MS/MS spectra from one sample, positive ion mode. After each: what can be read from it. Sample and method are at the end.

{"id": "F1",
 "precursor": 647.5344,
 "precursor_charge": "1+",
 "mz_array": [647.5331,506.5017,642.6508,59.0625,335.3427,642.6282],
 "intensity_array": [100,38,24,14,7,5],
 "label": ["C39H71N2O5+ precursor","","","","C22H43N2+",""]}
Result: Composition C39H71N2O5+; not identified further. This ion alone may not settle the call. Estimated probability 0.95. Retention 6.8 min.

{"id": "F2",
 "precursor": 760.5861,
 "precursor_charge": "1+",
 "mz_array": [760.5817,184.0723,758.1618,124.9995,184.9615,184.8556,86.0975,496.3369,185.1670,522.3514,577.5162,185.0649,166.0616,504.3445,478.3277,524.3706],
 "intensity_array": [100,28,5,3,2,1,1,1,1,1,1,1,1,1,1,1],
 "label": ["C42H83NO8P+ precursor","C5H15NO4P+","","C2H6O4P+","","","","C24H51NO7P+","","","","","","","",""]}
Result: PC 34:1, C42H82NO8P, [M+H]+; phosphatidylcholine by its class-specific fragments. Retention 7.0 min.

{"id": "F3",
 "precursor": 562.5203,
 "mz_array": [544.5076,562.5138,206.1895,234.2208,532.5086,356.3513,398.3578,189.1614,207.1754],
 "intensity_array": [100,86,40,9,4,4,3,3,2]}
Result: Unassigned. Retention 6.9 min.

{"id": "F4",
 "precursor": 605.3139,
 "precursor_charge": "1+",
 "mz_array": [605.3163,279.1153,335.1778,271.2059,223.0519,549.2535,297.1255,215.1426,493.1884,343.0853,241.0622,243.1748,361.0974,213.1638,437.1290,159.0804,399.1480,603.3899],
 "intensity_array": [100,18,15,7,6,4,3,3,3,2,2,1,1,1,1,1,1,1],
 "label": ["C33H51O6P2+ precursor","","C19H28O3P+","C19H27O+","C11H12O3P+","","","C15H19O+","","","","C17H23O+","","C16H21+","","C11H11O+","",""]}
Result: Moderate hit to Bis (2,4-di-tert-butylphenyl) pentaerythritol diphosphite, CC(C)(C)c1ccc(OP2OCC3(CO2)COP(Oc2ccc(C(C)(C)C)cc2C(C)(C)C)OC3)c(C(C)(C)C)c1; C33H50O6P2 as [M+H]+. The formula is firmer than the structure. Retention 7.2 min.

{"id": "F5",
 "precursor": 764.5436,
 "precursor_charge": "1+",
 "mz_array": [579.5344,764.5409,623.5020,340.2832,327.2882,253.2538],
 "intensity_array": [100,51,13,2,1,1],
 "label": ["C37H71O4+ loss of C3H8NO6P","C40H79NO10P+ precursor","C34H72O7P+ loss of C6H7NO3","","",""]}
Result: Fragments are those of a phosphatidylserine. Mass fits PS 34:0, C40H78NO10P, as [M+H]+. Only the total of carbons and double bonds is known. Retention 6.3 min.

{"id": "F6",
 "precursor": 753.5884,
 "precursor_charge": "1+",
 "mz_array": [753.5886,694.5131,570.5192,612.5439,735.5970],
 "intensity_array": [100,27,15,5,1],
 "label": ["C41H83N2NaO6P+ precursor","C38H74NNaO6P+ loss of C3H9N","","",""]}
Result: [M+Na]+ of SM 36:1;O2, C41H83N2O6P. Estimated probability 0.95. Retention 6.9 min.

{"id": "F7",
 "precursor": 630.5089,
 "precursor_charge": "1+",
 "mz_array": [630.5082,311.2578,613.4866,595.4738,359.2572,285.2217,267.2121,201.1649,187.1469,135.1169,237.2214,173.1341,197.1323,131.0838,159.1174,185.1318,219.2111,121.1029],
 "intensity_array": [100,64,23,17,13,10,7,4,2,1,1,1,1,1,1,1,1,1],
 "label": ["C39H68NO5+ precursor","C19H35O3+","","C39H63O4+ loss of H2O + NH3","C23H35O3+","C20H29O+","C20H27+","","","","","","","","","","",""]}
Result: Lipid: DG 16:1_20:5 (C39H64O5, [M+NH4]+). Double-bond positions are not determined. Retention 6.7 min.

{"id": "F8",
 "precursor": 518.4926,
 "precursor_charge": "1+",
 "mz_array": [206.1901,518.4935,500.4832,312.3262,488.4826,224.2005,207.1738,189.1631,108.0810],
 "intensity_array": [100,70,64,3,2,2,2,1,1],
 "label": ["C14H24N+","C34H64NO2+ precursor","C34H62NO+ loss of H2O","","","","","",""]}
Result: Composition C34H64NO2+; not identified further. Estimated probability 1.00. Retention 6.7 min.

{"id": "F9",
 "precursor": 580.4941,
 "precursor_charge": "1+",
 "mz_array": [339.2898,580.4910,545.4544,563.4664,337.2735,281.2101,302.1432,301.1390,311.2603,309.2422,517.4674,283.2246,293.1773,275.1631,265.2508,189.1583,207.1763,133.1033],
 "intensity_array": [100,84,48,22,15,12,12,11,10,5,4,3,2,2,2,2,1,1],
 "label": ["C21H39O3+","C35H66NO5+ precursor","C35H61O4+ loss of H2O + NH3","C35H63O5+ loss of NH3","C21H37O3+","C17H29O3+","","","C22H33N+•","C19H33O3+","","","","","","","",""]}
Result: DG 32:3, C35H62O5, [M+NH4]+; diacylglycerol by its class-specific fragments. Only the total of carbons and double bonds is known. Retention 6.8 min.

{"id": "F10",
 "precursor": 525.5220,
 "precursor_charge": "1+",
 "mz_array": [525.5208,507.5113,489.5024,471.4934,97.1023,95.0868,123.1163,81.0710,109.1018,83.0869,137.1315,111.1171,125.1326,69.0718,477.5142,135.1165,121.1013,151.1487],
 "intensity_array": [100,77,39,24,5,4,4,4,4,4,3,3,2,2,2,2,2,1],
 "label": ["C34H69O3+ precursor","C34H67O2+ loss of H2O","C34H65O+ loss of 2 H2O","C34H63+ loss of 3 H2O","","","C9H15+","","C8H13+","","C10H17+","","","","","","",""]}
Result: Likely formula C34H68O3 ([M+H]+, ion C34H69O3+). Estimated probability 0.72. Retention 6.4 min.

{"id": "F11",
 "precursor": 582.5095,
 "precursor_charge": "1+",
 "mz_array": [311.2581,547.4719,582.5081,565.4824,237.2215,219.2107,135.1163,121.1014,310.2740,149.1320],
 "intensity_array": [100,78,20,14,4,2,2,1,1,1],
 "label": ["C19H35O3+","C35H63O4+ loss of H2O + NH3","C35H68NO5+ precursor","C35H65O5+ loss of NH3","","","","","",""]}
Result: DG 16:1_16:1, C35H64O5, [M+NH4]+; diacylglycerol by its class-specific fragments. Chain lengths come from the fragments; sn-positions and double-bond positions are open. Retention 6.9 min.

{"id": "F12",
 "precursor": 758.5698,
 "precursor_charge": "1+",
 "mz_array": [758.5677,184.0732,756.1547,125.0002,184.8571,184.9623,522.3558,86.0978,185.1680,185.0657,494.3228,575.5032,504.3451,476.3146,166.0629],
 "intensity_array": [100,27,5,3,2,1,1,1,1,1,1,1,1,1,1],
 "label": ["C42H81NO8P+ precursor","C5H15NO4P+","","C2H6O4P+","","","C26H53NO7P+","","","","C24H49NO7P+","","","",""]}
Result: [M+H]+ of PC 34:2, C42H80NO8P (rule-based lipid annotation). Only the total of carbons and double bonds is known. Retention 6.4 min.

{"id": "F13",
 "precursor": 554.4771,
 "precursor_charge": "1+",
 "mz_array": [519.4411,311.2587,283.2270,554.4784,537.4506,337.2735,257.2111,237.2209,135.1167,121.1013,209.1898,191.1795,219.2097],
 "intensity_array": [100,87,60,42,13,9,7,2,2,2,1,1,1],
 "label": ["C33H59O4+ loss of H2O + NH3","C19H35O3+","C17H31O3+","C33H64NO5+ precursor","C33H61O5+ loss of NH3","C21H37O3+","C15H29O3+","","","","","",""]}
Result: DG 14:1_16:1, C33H60O5, [M+NH4]+; diacylglycerol by its class-specific fragments. Chain lengths come from the fragments; sn-positions and double-bond positions are open. Retention 6.4 min.

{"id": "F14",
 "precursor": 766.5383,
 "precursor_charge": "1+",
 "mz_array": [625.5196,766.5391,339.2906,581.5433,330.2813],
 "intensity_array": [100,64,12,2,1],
 "label": ["C41H69O4+ loss of C2H8NO4P","C43H77NO8P+ precursor","C21H39O3+","",""]}
Result: Composition C43H77NO8P+; not identified further. Estimated probability 1.00. Retention 6.6 min.

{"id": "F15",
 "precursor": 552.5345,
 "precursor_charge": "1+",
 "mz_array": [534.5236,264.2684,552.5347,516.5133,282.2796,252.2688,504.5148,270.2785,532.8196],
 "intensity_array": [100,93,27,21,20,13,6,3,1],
 "label": ["C35H68NO2+ loss of H2O","C18H34N+","C35H70NO3+ precursor","C35H66NO+ loss of 2 H2O","C18H36NO+","C17H34N+","C34H66NO+ loss of CH4O2","",""]}
Result: Level 3: Cer 18:1;O2/17:0 | C35H69NO3 | [M+H]+. Retention 7.1 min.

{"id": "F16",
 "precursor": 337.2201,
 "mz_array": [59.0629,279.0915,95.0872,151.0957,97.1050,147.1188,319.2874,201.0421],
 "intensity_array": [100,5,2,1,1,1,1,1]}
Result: No annotation. Retention 7.3 min.

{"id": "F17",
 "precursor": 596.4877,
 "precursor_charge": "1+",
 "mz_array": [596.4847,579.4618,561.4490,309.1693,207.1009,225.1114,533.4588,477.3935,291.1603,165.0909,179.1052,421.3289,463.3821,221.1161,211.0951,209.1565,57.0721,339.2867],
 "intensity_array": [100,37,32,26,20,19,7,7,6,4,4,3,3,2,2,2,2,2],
 "label": ["C35H66NO6+ precursor","C35H63O6+ loss of NH3","C35H61O5+ loss of H2O + NH3","C17H25O5+","C12H15O3+","C12H17O4+","C34H61O4+ loss of CH5NO2","C30H53O4+ loss of C5H13NO2","C17H23O4+","C10H13O2+","","C26H45O4+ loss of C9H21NO2","","C13H17O3+","C11H15O4+","","","C21H39O3+"]}
Result: Ion formula probably C35H66NO6+. Estimated probability 0.66. Retention 6.4 min.

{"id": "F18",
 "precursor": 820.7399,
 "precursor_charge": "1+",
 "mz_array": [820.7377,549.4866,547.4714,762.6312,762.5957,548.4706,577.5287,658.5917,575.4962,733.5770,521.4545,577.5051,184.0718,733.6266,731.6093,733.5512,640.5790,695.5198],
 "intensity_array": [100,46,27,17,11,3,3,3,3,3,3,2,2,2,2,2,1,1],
 "label": ["C51H98NO6+ precursor","C35H65O4+","C35H63O4+","","","","","","","","C33H61O4+","","","","","","",""]}
Result: Level 3: TG 48:2 | C51H94O6 | [M+NH4]+. Retention 6.8 min.

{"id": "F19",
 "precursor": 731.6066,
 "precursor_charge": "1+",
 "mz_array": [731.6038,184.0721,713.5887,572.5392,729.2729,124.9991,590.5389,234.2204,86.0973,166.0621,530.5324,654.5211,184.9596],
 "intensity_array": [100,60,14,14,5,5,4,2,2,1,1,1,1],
 "label": ["C41H84N2O6P+ precursor","C5H15NO4P+","","C38H70NO2+ loss of C3H14NO4P","","C2H6O4P+","","","","","","",""]}
Result: SM 36:1;O2, C41H83N2O6P, [M+H]+; sphingomyelin by its class-specific fragments. Only the total of carbons and double bonds is known. Retention 6.8 min.

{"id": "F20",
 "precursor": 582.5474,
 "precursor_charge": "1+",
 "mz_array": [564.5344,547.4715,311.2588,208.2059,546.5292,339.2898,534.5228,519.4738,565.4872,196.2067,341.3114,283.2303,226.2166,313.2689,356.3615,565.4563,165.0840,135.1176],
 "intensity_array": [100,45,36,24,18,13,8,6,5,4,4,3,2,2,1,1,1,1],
 "label": ["C36H70NO3+ loss of H2O","","C19H35O3+","C14H26N+","","C21H39O3+","C35H68NO2+ loss of CH4O2","C34H63O3+ loss of C2H9NO","","C13H26N+","","","","","","","",""]}
Result: [M+H]+ of Cer 36:1;O3, C36H71NO4. Estimated probability 0.91. Retention 7.3 min.

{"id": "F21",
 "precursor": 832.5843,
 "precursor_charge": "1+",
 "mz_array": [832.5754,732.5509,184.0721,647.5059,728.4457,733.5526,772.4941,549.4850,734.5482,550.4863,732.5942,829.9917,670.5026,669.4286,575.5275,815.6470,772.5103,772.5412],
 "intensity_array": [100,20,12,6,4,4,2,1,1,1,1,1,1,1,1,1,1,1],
 "label": ["C48H83NO8P+ precursor","","C5H15NO4P+","","","","","C35H65O4+","C43H77NO6P+ loss of C5H6O2","","C48H78NO4+ loss of H5O4P","","","","","","",""]}
Result: Lipid: PC 40:7 (C48H82NO8P, [M+H]+). Sum composition; the individual chains are not resolved. Retention 6.3 min.

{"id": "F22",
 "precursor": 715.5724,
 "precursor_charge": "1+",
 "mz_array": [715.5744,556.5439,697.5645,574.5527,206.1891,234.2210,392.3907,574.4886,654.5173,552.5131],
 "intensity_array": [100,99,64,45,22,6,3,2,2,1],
 "label": ["C40H80N2O6P+ precursor","C38H70NO+ loss of C2H10NO5P","C40H78N2O5P+ loss of H2O","C38H72NO2+ loss of C2H8NO4P","C14H24N+","C16H28N+","","","",""]}
Result: Likely formula C40H79N2O6P ([M+H]+, ion C40H80N2O6P+). Estimated probability 0.98. Retention 7.2 min.

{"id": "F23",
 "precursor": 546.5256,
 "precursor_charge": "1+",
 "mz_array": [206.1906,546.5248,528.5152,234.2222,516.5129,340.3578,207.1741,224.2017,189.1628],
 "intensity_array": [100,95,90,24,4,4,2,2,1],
 "label": ["C14H24N+","C36H68NO2+ precursor","C36H66NO+ loss of H2O","C16H28N+","","","","",""]}
Result: Composition C36H68NO2+; not identified further. Estimated probability 1.00. Retention 7.3 min.

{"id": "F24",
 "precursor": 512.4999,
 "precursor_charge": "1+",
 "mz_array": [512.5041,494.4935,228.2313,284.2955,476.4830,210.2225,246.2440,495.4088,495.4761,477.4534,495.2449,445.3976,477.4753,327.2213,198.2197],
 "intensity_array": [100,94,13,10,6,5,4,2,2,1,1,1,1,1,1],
 "label": ["C32H66NO3+ precursor","C32H64NO2+ loss of H2O","C14H30NO+","C18H38NO+","C32H62NO+ loss of 2 H2O","C14H28N+","C14H32NO2+","","","","","","","",""]}
Result: [M+H]+ of Cer 32:0;O2, C32H65NO3. Estimated probability 0.93. Retention 6.5 min.

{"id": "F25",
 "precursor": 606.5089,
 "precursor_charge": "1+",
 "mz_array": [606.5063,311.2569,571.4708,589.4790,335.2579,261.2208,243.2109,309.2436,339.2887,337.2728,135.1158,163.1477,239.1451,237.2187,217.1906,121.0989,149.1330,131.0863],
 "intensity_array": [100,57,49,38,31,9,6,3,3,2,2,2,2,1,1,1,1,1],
 "label": ["C37H68NO5+ precursor","C19H35O3+","C37H63O4+ loss of H2O + NH3","C37H65O5+ loss of NH3","C21H35O3+","C18H29O+","C18H27+","C19H33O3+","C21H39O3+","","","","","","","","",""]}
Result: DG 16:1_18:3, C37H64O5, [M+NH4]+; diacylglycerol by its class-specific fragments. Double-bond positions are not determined. Retention 6.8 min.

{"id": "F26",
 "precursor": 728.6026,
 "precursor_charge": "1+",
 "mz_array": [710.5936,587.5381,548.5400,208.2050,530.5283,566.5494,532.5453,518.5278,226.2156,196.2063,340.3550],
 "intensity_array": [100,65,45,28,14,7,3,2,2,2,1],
 "label": ["C42H80NO7+ loss of H2O","C39H71O3+ loss of C3H11NO5","C36H70NO2+ loss of C6H12O6","C14H26N+","C36H68NO+ loss of C6H14O7","C36H72NO3+ loss of C6H10O5","","","","",""]}
Result: Likely formula C42H81NO8 ([M+H]+, ion C42H82NO8+). Estimated probability 0.94. Retention 7.0 min.

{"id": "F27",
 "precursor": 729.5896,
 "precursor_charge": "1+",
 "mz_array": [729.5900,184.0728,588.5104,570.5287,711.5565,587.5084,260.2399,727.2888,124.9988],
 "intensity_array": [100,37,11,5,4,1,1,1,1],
 "label": ["C41H82N2O6P+ precursor","C5H15NO4P+","C34H71NO4P+ loss of C7H11NO2","","","","","",""]}
Result: Fragments are those of a sphingomyelin. Mass fits SM 36:2;O2, C41H81N2O6P, as [M+H]+. Retention 6.3 min.

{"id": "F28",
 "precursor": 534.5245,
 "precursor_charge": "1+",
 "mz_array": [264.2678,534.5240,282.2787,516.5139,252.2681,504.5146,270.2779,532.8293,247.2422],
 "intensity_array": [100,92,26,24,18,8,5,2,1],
 "label": ["C18H34N+","C35H68NO2+ precursor","C18H36NO+","C35H66NO+ loss of H2O","C17H34N+","C34H66NO+ loss of CH2O","C17H36NO+","",""]}
Result: Composition C35H68NO2+; not identified further. Estimated probability 1.00. Retention 7.1 min.

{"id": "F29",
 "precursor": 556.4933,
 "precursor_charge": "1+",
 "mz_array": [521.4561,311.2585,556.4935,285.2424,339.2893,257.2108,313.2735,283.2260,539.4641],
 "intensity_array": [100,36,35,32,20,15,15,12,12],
 "label": ["C33H61O4+ loss of H2O + NH3","C19H35O3+","C33H66NO5+ precursor","C17H33O3+","C21H39O3+","C15H29O3+","C19H37O3+","C17H31O3+","C33H63O5+ loss of NH3"]}
Result: DG 30:1, C33H62O5, [M+NH4]+; diacylglycerol by its class-specific fragments. Only the total of carbons and double bonds is known. Retention 6.9 min.

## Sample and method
Study design: Aedes albopictus were reared under short-day (diapause-inducing) or long-day (diapause-averting) photoperiod. Eggs were snap-frozen 11 days after oviposition. The study compares metabolomic and lipidomic profiles of diapausing and non-diapausing eggs.
This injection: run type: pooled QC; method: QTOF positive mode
Data set: Metabolomics Workbench ST000722 - GNPS - Metabolomics of Diapause in Aedes albopictus
MassIVE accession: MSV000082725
